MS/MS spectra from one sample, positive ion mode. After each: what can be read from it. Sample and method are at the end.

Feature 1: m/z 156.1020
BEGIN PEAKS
69.035 (rel. 7)
70.066 (rel. 13) <C4H8N+>
87.044 (rel. 14) <C4H7O2+>
95.061 (rel. 8)
98.985 (rel. 2)
108.081 (rel. 3)
109.076 (rel. 3)
110.096 (rel. 15) <C7H12N+>
118.920 (rel. 3)
120.081 (rel. 10) <C8H10N+>
136.930 (rel. 2)
138.091 (rel. 95) <C8H12NO+>
139.094 (rel. 12)
156.102 (rel. 100) <precursor>
END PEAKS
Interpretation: Ion C8H14NO2+, likely [M+H]+ of C8H13NO2; structure open. Confidence 0.99. Elutes at 17 s.
Possible structures for C8H13NO2 [M+H]+ (probability): 32% Laburninic acid, O=C(O)C1CCN2CCCC12; 68% not listed

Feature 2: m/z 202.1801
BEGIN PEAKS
81.069 (rel. 5)
84.081 (rel. 15) <C5H10N+ tetrahydropyridinium (piperidine type)>
85.065 (rel. 15) <C5H9O+>
95.085 (rel. 4) <C7H11+>
102.091 (rel. 100) <C5H12NO+>
103.095 (rel. 5)
123.118 (rel. 3) <C9H15+>
124.115 (rel. 2)
128.108 (rel. 4) <C7H14NO+>
142.084 (rel. 3)
156.096 (rel. 2)
166.126 (rel. 2)
202.179 (rel. 47) <precursor>
END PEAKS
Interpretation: 4-Hydroxy-1-(2-hydroxyethyl)-2,2,6,6-tetramethylpiperidine, C11H23NO2, [M+H]+, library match (level 2). SMILES CC1(C)CC(O)CC(C)(C)N1CCO. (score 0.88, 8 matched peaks). Elutes at 21 s.

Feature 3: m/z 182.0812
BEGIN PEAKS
91.054 (rel. 100) <C7H7+ benzyl/tropylium>
92.058 (rel. 10)
95.049 (rel. 43) <C6H7O+>
103.054 (rel. 4) <C8H7+>
105.045 (rel. 4)
107.049 (rel. 15) <C7H7O+ hydroxybenzyl>
108.080 (rel. 3)
109.066 (rel. 3)
118.064 (rel. 5)
119.050 (rel. 57) <C8H7O+>
120.053 (rel. 4)
123.044 (rel. 58)
124.047 (rel. 4)
136.076 (rel. 55) <C8H10NO+ tyrosine immonium>
137.076 (rel. 6)
147.044 (rel. 6) <C9H7O2+>
148.040 (rel. 4)
165.057 (rel. 3)
END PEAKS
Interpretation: Level 2: Tyrosine | C9H11NO3 | [M+H]+ | c1cc(O)ccc1CC(N)C(=O)O. Belongs to Carboxylic acids and derivatives. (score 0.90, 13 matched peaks). Elutes at 22 s.

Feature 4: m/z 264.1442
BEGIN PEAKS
85.029 (rel. 3)
86.096 (rel. 7) <C5H12N+>
87.032 (rel. 13)
98.095 (rel. 4) <C6H12N+>
126.056 (rel. 6) <C6H8NO2+>
128.107 (rel. 9) <C7H14NO+>
131.059 (rel. 25)
144.065 (rel. 7) <C6H10NO3+>
150.056 (rel. 18) <C8H8NO2+>
152.057 (rel. 8)
166.073 (rel. 10)
182.118 (rel. 28) <C10H16NO2+>
190.076 (rel. 5)
200.128 (rel. 100) <C10H18NO3+>
201.130 (rel. 11)
218.138 (rel. 4)
228.124 (rel. 21) <C11H18NO4+>
246.134 (rel. 9) <C11H20NO5+>
END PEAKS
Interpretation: Ion C11H22NO6+, likely [M+H]+ of C11H21NO6; structure open. Likely class: Carboxylic acids and derivatives. Confidence 0.96. Elutes at 26 s.
Possible structures for C11H21NO6 [M+H]+ (probability): 19% CC(C)CC(NCC(=O)C(O)C(O)CO)C(=O)O; 16% CC(C)CC(NCC1(O)OCC(O)C1O)C(=O)O (in silico); 65% not listed

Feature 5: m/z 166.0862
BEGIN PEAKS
77.039 (rel. 4)
79.055 (rel. 6) <C6H7+>
91.055 (rel. 9) <C7H7+ benzyl/tropylium>
93.070 (rel. 8) <C7H9+>
103.054 (rel. 85) <C8H7+>
104.058 (rel. 9)
107.049 (rel. 2) <C7H7O+>
118.066 (rel. 2) <C8H8N+>
119.073 (rel. 3)
120.081 (rel. 100) <C8H10N+ phenylalanine immonium>
121.084 (rel. 10)
END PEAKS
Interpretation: C9H11NO2, seen as [M+H]+. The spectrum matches Phenylalanine, NC(Cc1ccccc1)C(=O)O (MSI level 2). Belongs to Carboxylic acids and derivatives. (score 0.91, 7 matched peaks). Elutes at 32 s.

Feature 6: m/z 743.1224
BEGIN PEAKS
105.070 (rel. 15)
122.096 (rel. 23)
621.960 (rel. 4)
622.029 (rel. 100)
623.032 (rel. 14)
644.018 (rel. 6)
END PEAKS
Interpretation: Formula C37H17F3N8O7 ([M+H]+), rings plus double bonds: 32. No structure assigned. Elutes at 50 s.

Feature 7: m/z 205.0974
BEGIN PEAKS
91.050 (rel. 4) <C2H7N2O2+>
115.054 (rel. 19) <C9H7+>
117.058 (rel. 8)
118.066 (rel. 100) <C8H8N+>
119.071 (rel. 10)
130.066 (rel. 17) <C9H8N+ indolylmethyl (quinolinium)>
132.043 (rel. 4)
132.081 (rel. 35) <C9H10N+>
133.084 (rel. 5)
142.065 (rel. 19) <C10H8N+>
143.073 (rel. 50) <C10H9N+•>
144.081 (rel. 38) <C10H10N+>
146.060 (rel. 74) <C9H8NO+>
147.063 (rel. 14)
159.093 (rel. 18) <C10H11N2+ tryptophan immonium>
170.060 (rel. 19) <C11H8NO+>
178.050 (rel. 7)
188.071 (rel. 15) <C11H10NO2+>
END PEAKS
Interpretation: [M+H]+ of Tryptophan (C11H12N2O2); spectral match. c1cccc2c(CC(N)C(=O)O)c[nH]c12. Class: Organoheterocyclic compounds / Indoles and derivatives. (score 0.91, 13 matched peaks). Elutes at 63 s.

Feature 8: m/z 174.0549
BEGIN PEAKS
128.049 (rel. 100) <C9H6N+>
129.048 (rel. 11)
138.951 (rel. 2)
146.060 (rel. 38) <C9H8NO+>
147.064 (rel. 6)
END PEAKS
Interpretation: Composition C10H8NO2+; not identified further. Likely class: Indoles and derivatives. Confidence 1.00. Elutes at 84 s.
Possible structures for C10H9NO3 [M+H-H2O]+ (probability): 30% (2-oxo-2,3-dihydro-1H-indol-3-yl)acetic acid, O=C(O)CC1C(O)=Nc2ccccc21; 70% not listed

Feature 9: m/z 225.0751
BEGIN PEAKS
79.057 (rel. 2)
84.959 (rel. 2)
103.056 (rel. 3)
105.070 (rel. 24) <C8H9+>
107.051 (rel. 4)
109.065 (rel. 13) <C7H9O+>
121.065 (rel. 11) <C8H9O+>
123.079 (rel. 3)
133.065 (rel. 53) <C9H9O+>
134.068 (rel. 4)
137.059 (rel. 7) <C8H9O2+>
149.060 (rel. 100) <C9H9O2+>
150.062 (rel. 5)
161.059 (rel. 27) <C10H9O2+>
162.063 (rel. 4)
179.070 (rel. 12) <C10H11O3+>
END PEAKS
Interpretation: Ion C11H13O5+, likely [M+H]+ of C11H12O5; structure open. Confidence 0.99. Elutes at 152 s.

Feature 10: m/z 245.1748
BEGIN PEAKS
79.055 (rel. 10)
81.070 (rel. 22) <C6H9+>
91.054 (rel. 19) <C7H7+>
93.070 (rel. 24) <C7H9+>
95.085 (rel. 20) <C7H11+>
97.065 (rel. 11) <C6H9O+>
105.072 (rel. 9)
107.086 (rel. 100) <C8H11+>
109.100 (rel. 13) <C8H13+>
111.079 (rel. 10)
121.101 (rel. 36) <C9H13+>
123.116 (rel. 10) <C9H15+>
125.060 (rel. 12) <C7H9O2+>
125.096 (rel. 9) <C8H13O+>
135.117 (rel. 14) <C10H15+>
139.075 (rel. 8)
163.148 (rel. 83) <C12H19+>
164.150 (rel. 8)
END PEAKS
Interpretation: Ion C13H25O4+, likely [M+H]+ of C13H24O4; structure open. Confidence 0.93. Elutes at 196 s.

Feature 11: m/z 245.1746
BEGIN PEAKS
79.054 (rel. 14) <C6H7+>
81.070 (rel. 15) <C6H9+>
91.055 (rel. 22) <C7H7+>
93.070 (rel. 52) <C7H9+>
95.085 (rel. 20) <C7H11+>
105.070 (rel. 25) <C8H9+>
107.086 (rel. 95) <C8H11+>
109.102 (rel. 23)
119.086 (rel. 55) <C9H11+>
121.101 (rel. 100) <C9H13+>
125.095 (rel. 13) <C8H13O+>
133.101 (rel. 13) <C10H13+>
135.117 (rel. 17) <C10H15+>
139.075 (rel. 11)
161.133 (rel. 51) <C12H17+>
162.136 (rel. 13)
163.148 (rel. 87) <C12H19+>
209.155 (rel. 12)
END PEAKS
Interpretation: Ion C13H25O4+, likely [M+H]+ of C13H24O4; structure open. Likely class: Prenol lipids. Confidence 0.95. Elutes at 199 s.

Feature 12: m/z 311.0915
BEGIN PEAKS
107.049 (rel. 15) <C7H7O+>
121.027 (rel. 3)
145.065 (rel. 10) <C10H9O+>
147.044 (rel. 3)
191.085 (rel. 5) <C15H11+>
211.075 (rel. 3)
219.081 (rel. 16) <C16H11O+>
220.084 (rel. 3)
221.095 (rel. 5) <C16H13O+>
231.078 (rel. 4)
237.091 (rel. 13) <C16H13O2+>
247.075 (rel. 100) <C17H11O2+>
248.078 (rel. 19)
249.087 (rel. 4)
253.084 (rel. 3)
265.087 (rel. 11) <C17H13O3+>
275.071 (rel. 5) <C18H11O3+>
311.092 (rel. 5) <precursor>
END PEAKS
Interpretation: Composition C18H15O5+; not identified further. Confidence 1.00. Elutes at 212 s.

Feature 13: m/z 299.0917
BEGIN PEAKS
107.049 (rel. 11) <C7H7O+>
123.045 (rel. 39)
145.065 (rel. 24) <C10H9O+>
161.059 (rel. 13) <C10H9O2+>
165.071 (rel. 9)
179.086 (rel. 27) <C14H11+>
183.079 (rel. 17)
197.093 (rel. 9)
207.080 (rel. 35) <C15H11O+>
208.084 (rel. 13)
210.069 (rel. 21)
211.072 (rel. 14)
225.091 (rel. 100) <C15H13O2+>
226.095 (rel. 11)
227.070 (rel. 10) <C14H11O3+>
235.075 (rel. 20) <C16H11O2+>
253.085 (rel. 73) <C16H13O3+>
257.082 (rel. 39)
END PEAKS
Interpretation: Composition C17H15O5+; not identified further. Confidence 1.00. Elutes at 214 s.

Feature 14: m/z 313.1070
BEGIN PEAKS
107.049 (rel. 3)
131.049 (rel. 4)
203.086 (rel. 5) <C16H11+>
206.072 (rel. 2)
207.081 (rel. 5) <C15H11O+>
219.080 (rel. 4)
221.096 (rel. 31) <C16H13O+>
222.099 (rel. 5)
225.091 (rel. 21) <C15H13O2+>
226.094 (rel. 3)
231.081 (rel. 43) <C17H11O+>
232.085 (rel. 10)
235.075 (rel. 7) <C16H11O2+>
249.091 (rel. 100) <C17H13O2+>
250.094 (rel. 18)
251.098 (rel. 2)
253.086 (rel. 5) <C16H13O3+>
263.070 (rel. 5) <C17H11O3+>
END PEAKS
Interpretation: Ion C18H17O5+, likely [M+H]+ of C18H16O5; structure open. Confidence 0.97. Elutes at 217 s.

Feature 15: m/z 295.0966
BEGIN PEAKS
107.050 (rel. 6) <C7H7O+>
131.050 (rel. 4) <C9H7O+>
193.101 (rel. 5) <C15H13+>
202.076 (rel. 6)
203.085 (rel. 17) <C16H11+>
206.074 (rel. 7)
207.081 (rel. 9) <C15H11O+>
219.081 (rel. 8) <C16H11O+>
221.096 (rel. 52) <C16H13O+>
222.099 (rel. 9)
225.091 (rel. 16) <C15H13O2+>
231.080 (rel. 99) <C17H11O+>
232.084 (rel. 20)
235.075 (rel. 12) <C16H11O2+>
248.082 (rel. 4)
249.091 (rel. 100) <C17H13O2+>
250.094 (rel. 18)
263.069 (rel. 7)
END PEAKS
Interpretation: Composition C18H15O4+; not identified further. Confidence 1.00. Elutes at 217 s.

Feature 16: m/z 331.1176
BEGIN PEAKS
107.050 (rel. 6) <C7H7O+>
131.049 (rel. 7) <C9H7O+>
197.096 (rel. 4) <C14H13O+>
203.086 (rel. 3)
207.080 (rel. 10) <C15H11O+>
219.081 (rel. 4)
221.096 (rel. 28) <C16H13O+>
222.098 (rel. 5)
225.091 (rel. 65) <C15H13O2+>
226.093 (rel. 10)
231.081 (rel. 33) <C17H11O+>
232.085 (rel. 8)
235.075 (rel. 6) <C16H11O2+>
249.091 (rel. 100) <C17H13O2+>
250.094 (rel. 17)
253.085 (rel. 4)
263.072 (rel. 3)
267.102 (rel. 4)
END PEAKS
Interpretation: Ion C18H19O6+, likely [M+H]+ of C18H18O6; structure open. Confidence 0.96. Elutes at 218 s.

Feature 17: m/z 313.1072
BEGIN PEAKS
107.049 (rel. 3)
131.049 (rel. 4) <C9H7O+>
197.097 (rel. 2)
203.085 (rel. 6) <C16H11+>
206.073 (rel. 2)
207.080 (rel. 6) <C15H11O+>
219.080 (rel. 4) <C16H11O+>
221.096 (rel. 30) <C16H13O+>
222.099 (rel. 5)
225.091 (rel. 20) <C15H13O2+>
226.094 (rel. 3)
231.081 (rel. 48) <C17H11O+>
232.085 (rel. 10)
235.075 (rel. 8) <C16H11O2+>
249.091 (rel. 100) <C17H13O2+>
250.094 (rel. 18)
253.086 (rel. 5) <C16H13O3+>
263.072 (rel. 5)
END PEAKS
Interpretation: Ion C18H17O5+, likely [M+H]+ of C18H16O5; structure open. Confidence 0.97. Elutes at 218 s.

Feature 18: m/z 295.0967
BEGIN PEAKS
107.048 (rel. 6) <C7H7O+>
131.047 (rel. 6)
193.101 (rel. 5) <C15H13+>
202.080 (rel. 7)
203.086 (rel. 15) <C16H11+>
206.073 (rel. 6)
207.079 (rel. 9)
219.080 (rel. 9) <C16H11O+>
221.096 (rel. 48) <C16H13O+>
222.098 (rel. 9)
225.091 (rel. 13) <C15H13O2+>
231.081 (rel. 98) <C17H11O+>
232.084 (rel. 21)
235.076 (rel. 17) <C16H11O2+>
249.091 (rel. 100) <C17H13O2+>
250.093 (rel. 13)
263.070 (rel. 12) <C17H11O3+>
293.194 (rel. 6)
END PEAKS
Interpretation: Composition C18H15O4+; not identified further. Confidence 1.00. Elutes at 219 s.

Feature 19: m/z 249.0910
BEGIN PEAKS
123.081 (rel. 3)
178.078 (rel. 6)
193.098 (rel. 3)
202.077 (rel. 36) <C16H10+•>
203.085 (rel. 36) <C16H11+>
204.089 (rel. 8)
205.067 (rel. 5)
206.074 (rel. 8)
207.080 (rel. 7) <C15H11O+>
208.085 (rel. 3)
221.097 (rel. 29) <C16H13O+>
222.101 (rel. 4)
231.081 (rel. 100) <C17H11O+>
232.085 (rel. 28)
234.066 (rel. 3)
235.077 (rel. 6)
247.075 (rel. 12)
249.091 (rel. 29) <precursor>
END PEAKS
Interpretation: Composition C17H13O2+; not identified further. Confidence 1.00. Elutes at 219 s.

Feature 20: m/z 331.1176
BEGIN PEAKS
107.049 (rel. 11) <C7H7O+>
145.065 (rel. 7) <C10H9O+>
173.060 (rel. 10) <C11H9O2+>
179.085 (rel. 8) <C14H11+>
197.096 (rel. 6) <C14H13O+>
207.080 (rel. 16) <C15H11O+>
210.068 (rel. 9)
221.096 (rel. 33) <C16H13O+>
225.091 (rel. 57) <C15H13O2+>
226.094 (rel. 10)
239.107 (rel. 9) <C16H15O2+>
249.091 (rel. 55) <C17H13O2+>
250.094 (rel. 10)
253.086 (rel. 9) <C16H13O3+>
267.101 (rel. 100) <C17H15O3+>
268.105 (rel. 16)
277.086 (rel. 16) <C18H13O3+>
295.096 (rel. 26) <C18H15O4+>
END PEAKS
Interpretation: Ion C18H19O6+, likely [M+H]+ of C18H18O6; structure open. Confidence 1.00. Elutes at 224 s.

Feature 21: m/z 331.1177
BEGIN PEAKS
107.050 (rel. 10) <C7H7O+>
145.066 (rel. 10) <C10H9O+>
173.060 (rel. 10) <C11H9O2+>
207.079 (rel. 21)
210.066 (rel. 11)
211.074 (rel. 9)
221.096 (rel. 39) <C16H13O+>
222.100 (rel. 10)
225.091 (rel. 59) <C15H13O2+>
226.093 (rel. 13)
239.107 (rel. 11) <C16H15O2+>
249.091 (rel. 58) <C17H13O2+>
250.093 (rel. 12)
253.088 (rel. 10)
267.102 (rel. 100) <C17H15O3+>
268.104 (rel. 24)
277.085 (rel. 17) <C18H13O3+>
295.095 (rel. 33)
END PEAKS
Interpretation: Ion C18H19O6+, likely [M+H]+ of C18H18O6; structure open. Confidence 1.00. Elutes at 227 s.

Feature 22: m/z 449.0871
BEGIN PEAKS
107.049 (rel. 2)
126.092 (rel. 2)
310.047 (rel. 2)
357.073 (rel. 3)
375.084 (rel. 3)
385.072 (rel. 16) <C23H13O6+>
386.074 (rel. 3)
387.081 (rel. 2)
403.082 (rel. 100) <C23H15O7+>
404.085 (rel. 32)
405.090 (rel. 5)
END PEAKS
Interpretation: Ion C24H17O9+, likely [M+H]+ of C24H16O9; structure open. Confidence 0.98. Elutes at 231 s.
Possible structures for C24H16O9 [M+H]+ (probability): 4% CC(C(=O)O)c1c(O)cc2c(c1C(=O)O)C1(OC(=O)c3ccccc31)c1ccc(O)cc1O2; 4% 11-O-Demethyl-6-deoxypradinone I, Cc1cc2c(c(O)c1C(=O)O)-c1c(cc3c(c1O)C(=O)c1cc(O)cc(O)c1C3=O)CC2O; 4% CC(C(=O)O)c1ccc2c(c1C(=O)O)C(=O)OC21c2ccc(O)cc2Oc2cc(O)ccc21; 88% not listed

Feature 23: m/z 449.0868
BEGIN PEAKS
310.049 (rel. 2)
333.074 (rel. 2)
357.079 (rel. 3)
375.085 (rel. 3)
385.072 (rel. 15) <C23H13O6+>
386.073 (rel. 5)
403.082 (rel. 100) <C23H15O7+>
404.087 (rel. 24)
405.089 (rel. 4)
431.076 (rel. 3)
END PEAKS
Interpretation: Ion C24H17O9+, likely [M+H]+ of C24H16O9; structure open. Confidence 0.98. Elutes at 232 s.
Possible structures for C24H16O9 [M+H]+ (probability): 4% CC(C(=O)O)c1c(O)cc2c(c1C(=O)O)C1(OC(=O)c3ccccc31)c1ccc(O)cc1O2; 4% 11-O-Demethyl-6-deoxypradinone I, Cc1cc2c(c(O)c1C(=O)O)-c1c(cc3c(c1O)C(=O)c1cc(O)cc(O)c1C3=O)CC2O; 4% CC(C(=O)O)c1ccc2c(c1C(=O)O)C(=O)OC21c2ccc(O)cc2Oc2cc(O)ccc21; 88% not listed

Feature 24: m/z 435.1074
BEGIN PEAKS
107.049 (rel. 39) <C7H7O+>
153.021 (rel. 5)
311.054 (rel. 21) <C17H11O6+>
312.058 (rel. 6)
323.055 (rel. 46) <C18H11O6+>
324.061 (rel. 12)
329.081 (rel. 4) <C21H13O4+>
371.091 (rel. 5) <C23H15O5+>
384.061 (rel. 7)
385.072 (rel. 4) <C23H13O6+>
399.087 (rel. 37) <C24H15O6+>
400.087 (rel. 9)
401.064 (rel. 4) <C23H13O7+>
402.072 (rel. 13) <C23H14O7+•>
417.095 (rel. 100) <C24H17O7+>
418.100 (rel. 28)
419.101 (rel. 7)
435.107 (rel. 12) <precursor>
END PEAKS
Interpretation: Ion C24H19O8+, likely [M+H]+ of C24H18O8; structure open. Confidence 0.93. Elutes at 243 s.

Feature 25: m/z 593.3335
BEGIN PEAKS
137.059 (rel. 2)
208.100 (rel. 2)
255.187 (rel. 3)
285.158 (rel. 7)
299.176 (rel. 42) <C18H23N2O2+>
300.182 (rel. 100) <C18H24N2O2+•>
301.188 (rel. 20)
345.179 (rel. 6)
424.258 (rel. 10) <C25H34N3O3+>
425.265 (rel. 4)
449.194 (rel. 2)
452.218 (rel. 3)
468.252 (rel. 2)
469.257 (rel. 26) <C28H37O6+>
470.263 (rel. 17) <C26H36N3O5+>
471.264 (rel. 5)
591.290 (rel. 3)
593.333 (rel. 43) <precursor>
END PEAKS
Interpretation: Ion C33H45N4O6+, likely [M+H]+ of C33H44N4O6; structure open. Likely class: Tetrapyrroles and derivatives. Confidence 0.96. Elutes at 260 s.
Possible structures for C33H44N4O6 [M+H]+ (probability): 49% Urobilinogen, CCC1=C(C)C(Cc2[nH]c(Cc3[nH]c(CC4NC(=O)C(C)=C4CC)c(C)c3CCC(=O)O)c(CCC(=O)O)c2C)NC1=O; 4% CCC=C(C)C(Cc1[nH]c(C=C2N=C(CC3NC(=O)C(C)=C3CC)C(C)=C2CCC(=O)O)c(CCC(=O)O)c1C)NC=O; 47% not listed

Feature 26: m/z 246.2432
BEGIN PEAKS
70.065 (rel. 6)
88.076 (rel. 18)
102.091 (rel. 5)
106.086 (rel. 16)
107.087 (rel. 3)
124.084 (rel. 3)
149.012 (rel. 3)
184.208 (rel. 7)
202.217 (rel. 4) <C12H28NO+>
228.231 (rel. 25) <C14H30NO+>
229.236 (rel. 2)
244.208 (rel. 4)
246.243 (rel. 100) <precursor>
END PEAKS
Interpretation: Composition C14H32NO2+; not identified further. Confidence 1.00. Elutes at 271 s.

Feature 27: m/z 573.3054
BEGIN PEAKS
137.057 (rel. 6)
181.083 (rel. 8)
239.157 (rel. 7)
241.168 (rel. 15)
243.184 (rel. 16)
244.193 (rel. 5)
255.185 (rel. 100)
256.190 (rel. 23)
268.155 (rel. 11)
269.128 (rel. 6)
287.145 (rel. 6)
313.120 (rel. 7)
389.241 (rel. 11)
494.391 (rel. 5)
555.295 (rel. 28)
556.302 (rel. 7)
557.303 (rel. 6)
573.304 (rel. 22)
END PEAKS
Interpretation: Not annotated. Elutes at 271 s.

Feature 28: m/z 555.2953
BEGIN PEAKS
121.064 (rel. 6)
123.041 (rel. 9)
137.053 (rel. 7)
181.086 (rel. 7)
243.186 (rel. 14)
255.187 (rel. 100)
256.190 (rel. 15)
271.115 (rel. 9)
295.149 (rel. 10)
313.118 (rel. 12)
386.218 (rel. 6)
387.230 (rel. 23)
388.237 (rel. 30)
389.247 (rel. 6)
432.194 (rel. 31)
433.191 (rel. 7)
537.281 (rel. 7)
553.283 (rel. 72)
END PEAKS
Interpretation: No annotation. Elutes at 299 s.

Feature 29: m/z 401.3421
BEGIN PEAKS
95.086 (rel. 17) <C7H11+>
105.070 (rel. 16) <C8H9+>
119.085 (rel. 16) <C9H11+>
121.102 (rel. 35) <C9H13+>
135.115 (rel. 16)
145.102 (rel. 20) <C11H13+>
147.117 (rel. 22) <C11H15+>
159.116 (rel. 37) <C12H15+>
161.132 (rel. 39) <C12H17+>
173.131 (rel. 17)
199.149 (rel. 14) <C15H19+>
213.164 (rel. 35) <C16H21+>
227.179 (rel. 17) <C17H23+>
241.194 (rel. 18) <C18H25+>
255.208 (rel. 26)
383.330 (rel. 100) <C27H43O+>
384.334 (rel. 28)
401.340 (rel. 14) <precursor>
END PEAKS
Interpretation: Composition C27H45O2+; not identified further. Likely class: Steroids and steroid derivatives. Confidence 0.98. Elutes at 322 s.

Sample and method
Species: Ceratotherium simum simum
Mass spectrometer: maXis
Study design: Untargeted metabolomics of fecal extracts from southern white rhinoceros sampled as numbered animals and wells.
Extract: methanol
Method: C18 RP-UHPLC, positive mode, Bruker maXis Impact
Material: feces
Study: SD Zoo - TheWilds - Maxis
